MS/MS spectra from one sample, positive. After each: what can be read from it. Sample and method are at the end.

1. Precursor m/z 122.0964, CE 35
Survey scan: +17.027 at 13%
52.9980 (rel. 0.01)
53.0385 (rel. 0.02) "C4H5+ (C4H7N lost)"
56.0495 (rel. 0.01) "C3H6N+ (C5H6 lost)"
77.0381 (rel. 0.01) "C6H5+ (C2H7N lost)"
79.0541 (rel. 0.08) "C6H7+ (C2H5N lost)"
80.9478 (rel. 0.01)
81.0447 (rel. 0.01)
81.0698 (rel. 0.02) "C6H9+ (C2H3N lost)"
94.0652 (rel. 0.01) "C6H8N+ (C2H4 lost)"
95.0490 (rel. 0.02)
104.0705 (rel. 0.01)
106.0650 (rel. 0.02) "C7H8N+ (CH4 lost)"
107.0729 (rel. 0.04) "C7H9N+•"
122.0964 (rel. 1.00) "precursor"
Result: C8H12N+; most likely C8H11N as [M+H]+. No structure assigned. Likely class: Pyridines and derivatives. Retention time: 434 s.
Structure candidates for C8H11N [M+H]+, most likely first: 2,4,6-Trimethylpyridine, Cc1cc(C)nc(C)c1, p=0.41 | 2,3,6-trimethylpyridine, Cc1ccc(C)c(C)n1, p=0.06 | something else, p=0.53

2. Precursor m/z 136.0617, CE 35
67.0290 (rel. 0.01) "C3H3N2+ (C2H3N3 lost)"
92.0243 (rel. 0.03) "C4H2N3+ (CH4N2 lost)"
94.0399 (rel. 0.04) "C4H4N3+ (CH2N2 lost)"
109.0509 (rel. 0.01) "C4H5N4+ (HCN lost)"
119.0353 (rel. 0.20) "C5H3N4+ (NH3 lost)"
136.0618 (rel. 1.00) "precursor"
Result: Adenine, C5H5N5, [M+H]+, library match (level 2). SMILES Nc1ncnc2[nH]cnc12. Belongs to Organoheterocyclic compounds / Imidazopyrimidines. Retention time: 425 s.

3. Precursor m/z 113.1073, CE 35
56.0494 (rel. 0.03) "C3H6N+ (C3H7N lost)"
58.0651 (rel. 0.01) "C3H8N+ (C3H5N lost)"
69.0446 (rel. 0.02)
70.0650 (rel. 0.03) "C4H8N+ (C2H5N lost)"
71.0603 (rel. 0.01)
84.0681 (rel. 0.01)
84.0807 (rel. 0.04) "C5H10N+ (CH3N lost)"
85.0759 (rel. 0.01)
113.1072 (rel. 1.00) "precursor"
Result: 1,4-Diazabicyclo[2.2.2]octane, C6H12N2, [M+H]+, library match (level 2). SMILES N12CCN(CC1)CC2. Belongs to Organoheterocyclic compounds / Diazinanes. Retention time: 425 s.

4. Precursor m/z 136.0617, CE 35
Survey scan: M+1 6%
67.0290 (rel. 0.01) "C3H3N2+ (C2H3N3 lost)"
92.0243 (rel. 0.03) "C4H2N3+ (CH4N2 lost)"
94.0399 (rel. 0.04) "C4H4N3+ (CH2N2 lost)"
109.0509 (rel. 0.01) "C4H5N4+ (HCN lost)"
112.0505 (rel. 0.01)
119.0353 (rel. 0.19) "C5H3N4+ (NH3 lost)"
136.0619 (rel. 1.00) "precursor"
Result: C5H5N5, seen as [M+H]+. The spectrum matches Adenine, Nc1ncnc2[nH]cnc12 (MSI level 2). Compound class: Organoheterocyclic compounds / Imidazopyrimidines. Retention time: 430 s.

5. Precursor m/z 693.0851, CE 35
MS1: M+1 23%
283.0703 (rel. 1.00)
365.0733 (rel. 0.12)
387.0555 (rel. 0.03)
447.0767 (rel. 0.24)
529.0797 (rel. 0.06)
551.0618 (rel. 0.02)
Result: Unknown. Retention time: 428 s.

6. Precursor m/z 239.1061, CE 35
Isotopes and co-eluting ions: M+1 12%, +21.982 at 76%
70.0650 (rel. 0.05) "C4H8N+"
84.0807 (rel. 0.04) "C5H10N+"
88.0756 (rel. 0.09) "C4H10NO+"
97.0759 (rel. 0.03) "C5H9N2+"
99.0915 (rel. 0.04) "C5H11N2+"
100.0756 (rel. 0.02) "C5H10NO+"
112.0994 (rel. 0.05)
128.0944 (rel. 0.03)
131.1179 (rel. 0.21) "C6H15N2O+ from *N1CCN(CCO)CC1"
143.1180 (rel. 0.03) "C7H15N2O+ from *CN1CCN(CCO)CC1"
152.0377 (rel. 0.08) "C4H10NO3S+ (C4H9NO lost)"
164.0376 (rel. 0.01) "C5H10NO3S+ (C3H9NO lost)"
192.0567 (rel. 0.02)
239.1064 (rel. 1.00) "precursor"
Result: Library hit: 4-(2-Hydroxyethyl)-1-piperazineethanesulfonic acid; C8H18N2O4S; [M+H]+; O=S(=O)(O)CCN1CCN(CCO)CC1. (Organoheterocyclic compounds / Diazinanes). Retention time: 424 s.

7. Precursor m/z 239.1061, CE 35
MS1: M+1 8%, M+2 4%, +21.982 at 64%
70.0652 (rel. 0.07) "C4H8N+"
84.0809 (rel. 0.03) "C5H10N+"
88.0758 (rel. 0.10) "C4H10NO+"
97.0761 (rel. 0.02) "C5H9N2+"
99.0918 (rel. 0.04) "C5H11N2+"
100.0759 (rel. 0.02) "C5H10NO+"
112.0996 (rel. 0.05)
128.0946 (rel. 0.04)
131.1181 (rel. 0.23) "C6H15N2O+ from *N1CCN(CCO)CC1"
143.1182 (rel. 0.03) "C7H15N2O+ from *CN1CCN(CCO)CC1"
152.0379 (rel. 0.09) "C4H10NO3S+ (C4H9NO lost)"
164.0379 (rel. 0.01) "C5H10NO3S+ (C3H9NO lost)"
192.0567 (rel. 0.03)
239.1065 (rel. 1.00) "precursor"
Result: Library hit: 4-(2-Hydroxyethyl)-1-piperazineethanesulfonic acid; C8H18N2O4S; [M+H]+; N1(CCO)CCN(CCS(=O)(=O)O)CC1. Compound class: Organoheterocyclic compounds > Diazinanes. Retention time: 434 s.

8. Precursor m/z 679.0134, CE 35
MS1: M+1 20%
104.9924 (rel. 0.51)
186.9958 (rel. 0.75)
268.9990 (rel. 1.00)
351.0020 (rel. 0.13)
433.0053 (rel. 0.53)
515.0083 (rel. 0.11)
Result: No confident match or formula. Retention time: 429 s.

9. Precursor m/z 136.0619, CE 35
67.0290 (rel. 0.01) "C3H3N2+ (C2H3N3 lost)"
92.0242 (rel. 0.04) "C4H2N3+ (CH4N2 lost)"
94.0399 (rel. 0.04) "C4H4N3+ (CH2N2 lost)"
109.0508 (rel. 0.01) "C4H5N4+ (HCN lost)"
119.0352 (rel. 0.24) "C5H3N4+ (NH3 lost)"
136.0618 (rel. 1.00) "precursor"
Result: [M+H]+ of Adenine (C5H5N5); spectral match. c1(N)ncnc2[nH]cnc12. Compound class: Imidazopyrimidines. Retention time: 420 s.

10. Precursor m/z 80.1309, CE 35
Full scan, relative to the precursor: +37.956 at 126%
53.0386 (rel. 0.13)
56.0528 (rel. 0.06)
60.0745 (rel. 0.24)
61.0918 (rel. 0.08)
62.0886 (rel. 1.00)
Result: Unassigned. Retention time: 433 s.

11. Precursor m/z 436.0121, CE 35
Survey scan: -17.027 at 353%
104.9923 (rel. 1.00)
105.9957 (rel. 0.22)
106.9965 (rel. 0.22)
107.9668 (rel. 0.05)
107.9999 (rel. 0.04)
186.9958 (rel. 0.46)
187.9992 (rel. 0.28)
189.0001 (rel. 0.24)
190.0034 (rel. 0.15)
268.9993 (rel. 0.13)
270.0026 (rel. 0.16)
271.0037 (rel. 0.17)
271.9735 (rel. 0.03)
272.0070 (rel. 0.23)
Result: No annotation. Retention time: 420 s.

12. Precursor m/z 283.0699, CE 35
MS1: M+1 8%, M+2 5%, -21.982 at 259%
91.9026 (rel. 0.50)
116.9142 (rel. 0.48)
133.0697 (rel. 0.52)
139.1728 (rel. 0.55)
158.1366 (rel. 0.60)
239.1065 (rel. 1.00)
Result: No confident match or formula. Retention time: 436 s.

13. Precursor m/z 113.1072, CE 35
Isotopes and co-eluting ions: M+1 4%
56.0494 (rel. 0.03) "C3H6N+ (C3H7N lost)"
58.0651 (rel. 0.01) "C3H8N+ (C3H5N lost)"
69.0446 (rel. 0.02)
70.0650 (rel. 0.03) "C4H8N+ (C2H5N lost)"
71.0603 (rel. 0.01)
84.0681 (rel. 0.01)
84.0807 (rel. 0.04) "C5H10N+ (CH3N lost)"
85.0760 (rel. 0.01)
113.1072 (rel. 1.00) "precursor"
Result: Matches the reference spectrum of 1,4-Diazabicyclo[2.2.2]octane. Formula C6H12N2, ion [M+H]+, structure C1CN2CCN1CC2. Class: Organoheterocyclic compounds > Diazinanes. Retention time: 436 s.

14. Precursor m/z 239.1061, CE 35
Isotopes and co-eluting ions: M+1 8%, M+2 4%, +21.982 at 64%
70.0650 (rel. 0.06) "C4H8N+"
84.0807 (rel. 0.03) "C5H10N+"
88.0757 (rel. 0.09) "C4H10NO+"
97.0760 (rel. 0.02) "C5H9N2+"
99.0916 (rel. 0.04) "C5H11N2+"
100.0756 (rel. 0.02) "C5H10NO+"
112.0995 (rel. 0.05)
128.0945 (rel. 0.04)
131.1179 (rel. 0.23) "C6H15N2O+ from *N1CCN(CCO)CC1"
143.1180 (rel. 0.03) "C7H15N2O+ from *CN1CCN(CCO)CC1"
152.0377 (rel. 0.09) "C4H10NO3S+ (C4H9NO lost)"
164.0377 (rel. 0.01) "C5H10NO3S+ (C3H9NO lost)"
192.0566 (rel. 0.03)
239.1064 (rel. 1.00) "precursor"
Result: Level 2: 4-(2-Hydroxyethyl)-1-piperazineethanesulfonic acid | C8H18N2O4S | [M+H]+ | O=S(=O)(O)CCN1CCN(CCO)CC1. Compound class: Organoheterocyclic compounds / Diazinanes. Retention time: 429 s.

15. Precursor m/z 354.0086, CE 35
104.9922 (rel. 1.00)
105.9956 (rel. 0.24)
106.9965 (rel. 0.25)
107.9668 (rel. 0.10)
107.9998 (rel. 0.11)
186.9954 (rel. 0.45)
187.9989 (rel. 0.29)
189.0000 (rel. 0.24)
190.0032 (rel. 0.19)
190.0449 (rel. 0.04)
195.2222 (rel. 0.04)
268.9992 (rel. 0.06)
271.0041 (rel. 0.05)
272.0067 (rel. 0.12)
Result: Unassigned. Retention time: 422 s.

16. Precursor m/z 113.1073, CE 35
56.0494 (rel. 0.03) "C3H6N+ (C3H7N lost)"
58.0651 (rel. 0.01) "C3H8N+ (C3H5N lost)"
68.0494 (rel. 0.01)
69.0446 (rel. 0.02)
70.0650 (rel. 0.03) "C4H8N+ (C2H5N lost)"
71.0604 (rel. 0.01)
84.0682 (rel. 0.01)
84.0807 (rel. 0.05) "C5H10N+ (CH3N lost)"
113.1072 (rel. 1.00) "precursor"
Result: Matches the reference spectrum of 1,4-Diazabicyclo[2.2.2]octane. Formula C6H12N2, ion [M+H]+, structure C1CN2CCN1CC2. Class: Organoheterocyclic compounds > Diazinanes. Retention time: 431 s.

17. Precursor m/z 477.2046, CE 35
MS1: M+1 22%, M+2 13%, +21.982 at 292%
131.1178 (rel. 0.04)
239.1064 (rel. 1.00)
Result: Ion formula C16H37N4O8S2+; adduct and structure open. Likely class: Diazinanes. Retention time: 437 s.

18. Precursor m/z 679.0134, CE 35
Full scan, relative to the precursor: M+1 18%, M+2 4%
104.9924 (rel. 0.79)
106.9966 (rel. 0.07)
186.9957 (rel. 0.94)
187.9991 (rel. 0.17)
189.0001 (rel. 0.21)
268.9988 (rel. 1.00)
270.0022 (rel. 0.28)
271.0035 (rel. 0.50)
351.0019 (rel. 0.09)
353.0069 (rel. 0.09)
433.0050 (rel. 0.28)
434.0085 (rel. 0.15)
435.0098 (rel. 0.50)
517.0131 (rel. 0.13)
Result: No annotation. Retention time: 424 s.

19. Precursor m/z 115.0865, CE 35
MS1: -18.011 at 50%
70.0288 (rel. 0.03)
70.0651 (rel. 0.07) "C4H8N+ (CH3NO lost)"
71.0603 (rel. 0.12) "C3H7N2+ (C2H4O lost)"
72.0445 (rel. 0.03)
72.0808 (rel. 0.02)
74.0966 (rel. 0.02)
80.0495 (rel. 0.04)
85.0761 (rel. 0.03)
87.0917 (rel. 1.00) "C4H11N2+ (CO lost)"
97.0761 (rel. 0.05) "C5H9N2+ (H2O lost)"
98.0601 (rel. 0.04) "C5H8NO+ (NH3 lost)"
115.0867 (rel. 0.62) "precursor"
Result: C5H11N2O+; most likely C5H10N2O as [M+H]+. No structure assigned. Retention time: 434 s.
Structure candidates for C5H10N2O [M+H]+, most likely first: 1-piperazinecarboxaldehyde, O=CN1CCNCC1, p=0.24 | something else, p=0.76

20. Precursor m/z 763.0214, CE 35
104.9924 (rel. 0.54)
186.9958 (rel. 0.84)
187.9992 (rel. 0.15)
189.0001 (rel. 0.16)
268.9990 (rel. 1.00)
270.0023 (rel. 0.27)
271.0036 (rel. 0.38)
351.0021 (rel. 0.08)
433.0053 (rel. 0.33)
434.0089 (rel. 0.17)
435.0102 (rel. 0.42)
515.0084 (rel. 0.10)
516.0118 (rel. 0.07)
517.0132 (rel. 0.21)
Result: No annotation. Retention time: 424 s.

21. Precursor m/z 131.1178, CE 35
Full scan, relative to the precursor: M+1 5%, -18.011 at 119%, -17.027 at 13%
56.0495 (rel. 0.03) "C3H6N+ (C3H9NO lost)"
58.0651 (rel. 0.02) "C3H8N+ (C3H7NO lost)"
70.0651 (rel. 0.10) "C4H8N+ (C2H7NO lost)"
72.0807 (rel. 0.01)
84.0683 (rel. 0.02)
84.0808 (rel. 0.05) "C5H10N+ (CH5NO lost)"
85.0760 (rel. 0.02)
86.0601 (rel. 0.02)
87.0918 (rel. 0.02)
88.0758 (rel. 0.16) "C4H10NO+ (C2H5N lost)"
113.0712 (rel. 0.01)
113.1074 (rel. 0.02) "C6H13N2+ (H2O lost)"
129.1025 (rel. 0.04)
131.1181 (rel. 1.00) "precursor"
Result: [M+H]+ of C6H14N2O. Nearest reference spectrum 1-Piperazineethanol, OCCN1CCNCC1; the fit is partial, so an isomer is as likely. Retention time: 436 s.

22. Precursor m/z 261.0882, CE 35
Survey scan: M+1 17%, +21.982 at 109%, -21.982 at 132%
63.0211 (rel. 0.01)
100.0754 (rel. 0.02) "C5H10NO+"
109.9223 (rel. 0.01)
112.0994 (rel. 0.01)
131.1177 (rel. 0.01) "C6H15N2O+ from *N1CCN(CCO)CC1"
144.0703 (rel. 0.01)
157.1335 (rel. 0.07) "C8H17N2O+ from *CCN1CCN(CCO)CC1"
160.9637 (rel. 0.01)
174.0196 (rel. 0.02) "C4H9NNaO3S+ (C4H9NO lost)"
261.0883 (rel. 1.00) "precursor"
Result: 4-(2-Hydroxyethyl)-1-piperazineethanesulfonic acid, O=S(=O)(O)CCN1CCN(CCO)CC1; C8H18N2O4S, [M+Na]+. No standard was run. Likely class: Diazinanes. Retention time: 424 s.
Structure candidates for C8H18N2O4S [M+Na]+, most likely first: 4-(2-Hydroxyethyl)-1-piperazineethanesulfonic acid, O=S(=O)(O)CCN1CCN(CCO)CC1, p=0.92 | something else, p=0.08

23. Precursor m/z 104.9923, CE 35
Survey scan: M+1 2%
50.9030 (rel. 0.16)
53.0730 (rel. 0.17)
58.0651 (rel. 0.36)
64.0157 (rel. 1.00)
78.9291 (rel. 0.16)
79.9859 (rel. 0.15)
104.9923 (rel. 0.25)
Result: Unassigned. Retention time: 431 s.

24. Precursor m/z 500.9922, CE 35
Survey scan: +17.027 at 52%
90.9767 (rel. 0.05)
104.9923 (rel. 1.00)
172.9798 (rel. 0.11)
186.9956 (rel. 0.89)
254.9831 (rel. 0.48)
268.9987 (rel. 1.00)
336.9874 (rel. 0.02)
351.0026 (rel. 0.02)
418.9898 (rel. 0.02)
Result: Unassigned. Retention time: 424 s.

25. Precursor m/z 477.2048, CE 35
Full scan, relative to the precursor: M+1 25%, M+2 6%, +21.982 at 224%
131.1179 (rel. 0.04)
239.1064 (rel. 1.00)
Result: Ion formula C16H37N4O8S2+; adduct and structure open. Likely class: Diazinanes. Retention time: 432 s.

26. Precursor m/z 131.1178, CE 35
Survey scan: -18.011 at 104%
56.0495 (rel. 0.03) "C3H6N+ (C3H9NO lost)"
58.0651 (rel. 0.02) "C3H8N+ (C3H7NO lost)"
70.0651 (rel. 0.09) "C4H8N+ (C2H7NO lost)"
84.0682 (rel. 0.02)
84.0809 (rel. 0.04) "C5H10N+ (CH5NO lost)"
85.0762 (rel. 0.02)
86.0601 (rel. 0.02)
87.0917 (rel. 0.02)
88.0758 (rel. 0.15) "C4H10NO+ (C2H5N lost)"
113.0710 (rel. 0.02)
113.1074 (rel. 0.04) "C6H13N2+ (H2O lost)"
114.0553 (rel. 0.01)
129.1024 (rel. 0.03)
131.1181 (rel. 1.00) "precursor"
Result: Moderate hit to 1-Piperazineethanol, OCCN1CCNCC1; C6H14N2O as [M+H]+. The formula is firmer than the structure. Retention time: 427 s.

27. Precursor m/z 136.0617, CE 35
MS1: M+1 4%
67.0290 (rel. 0.01) "C3H3N2+ (C2H3N3 lost)"
92.0242 (rel. 0.03) "C4H2N3+ (CH4N2 lost)"
94.0399 (rel. 0.04) "C4H4N3+ (CH2N2 lost)"
109.0508 (rel. 0.01) "C4H5N4+ (HCN lost)"
119.0352 (rel. 0.21) "C5H3N4+ (NH3 lost)"
136.0618 (rel. 1.00) "precursor"
Result: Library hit: Adenine; C5H5N5; [M+H]+; c1(N)ncnc2[nH]cnc12. Class: Imidazopyrimidines. Retention time: 435 s.

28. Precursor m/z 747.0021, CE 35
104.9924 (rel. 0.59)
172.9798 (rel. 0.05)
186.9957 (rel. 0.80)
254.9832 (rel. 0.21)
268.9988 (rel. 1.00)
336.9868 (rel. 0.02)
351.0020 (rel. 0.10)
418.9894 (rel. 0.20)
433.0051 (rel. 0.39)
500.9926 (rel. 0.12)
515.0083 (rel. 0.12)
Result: No confident match or formula. Retention time: 421 s.

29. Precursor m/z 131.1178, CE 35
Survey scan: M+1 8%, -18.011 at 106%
56.0494 (rel. 0.03) "C3H6N+ (C3H9NO lost)"
58.0651 (rel. 0.02) "C3H8N+ (C3H7NO lost)"
70.0650 (rel. 0.10) "C4H8N+ (C2H7NO lost)"
72.0443 (rel. 0.01)
74.0600 (rel. 0.01)
84.0682 (rel. 0.02)
84.0807 (rel. 0.04) "C5H10N+ (CH5NO lost)"
85.0760 (rel. 0.02)
86.0600 (rel. 0.02)
87.0916 (rel. 0.02)
88.0756 (rel. 0.14) "C4H10NO+ (C2H5N lost)"
113.1073 (rel. 0.03) "C6H13N2+ (H2O lost)"
129.1023 (rel. 0.03)
131.1179 (rel. 1.00) "precursor"
Result: Formula C6H14N2O, ion [M+H]+. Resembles 1-Piperazineethanol (OCCN1CCNCC1) but not peak for peak; possibly an isomer. Retention time: 432 s.

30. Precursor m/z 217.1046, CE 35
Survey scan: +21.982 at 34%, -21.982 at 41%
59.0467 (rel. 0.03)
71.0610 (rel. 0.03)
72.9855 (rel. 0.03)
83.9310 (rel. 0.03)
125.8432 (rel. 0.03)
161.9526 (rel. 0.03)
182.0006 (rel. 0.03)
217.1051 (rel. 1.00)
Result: No annotation. Retention time: 434 s.

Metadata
Source: Homo sapiens
Mass spectrometer: Thermo Orbitrap Fusion Lumos Tribrid
Study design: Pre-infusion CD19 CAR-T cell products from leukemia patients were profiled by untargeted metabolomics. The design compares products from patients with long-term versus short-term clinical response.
Material: pre-infusion CD19 CAR-T cells
Method: HILIC positive mode
Clinical group: leukemia
Sample: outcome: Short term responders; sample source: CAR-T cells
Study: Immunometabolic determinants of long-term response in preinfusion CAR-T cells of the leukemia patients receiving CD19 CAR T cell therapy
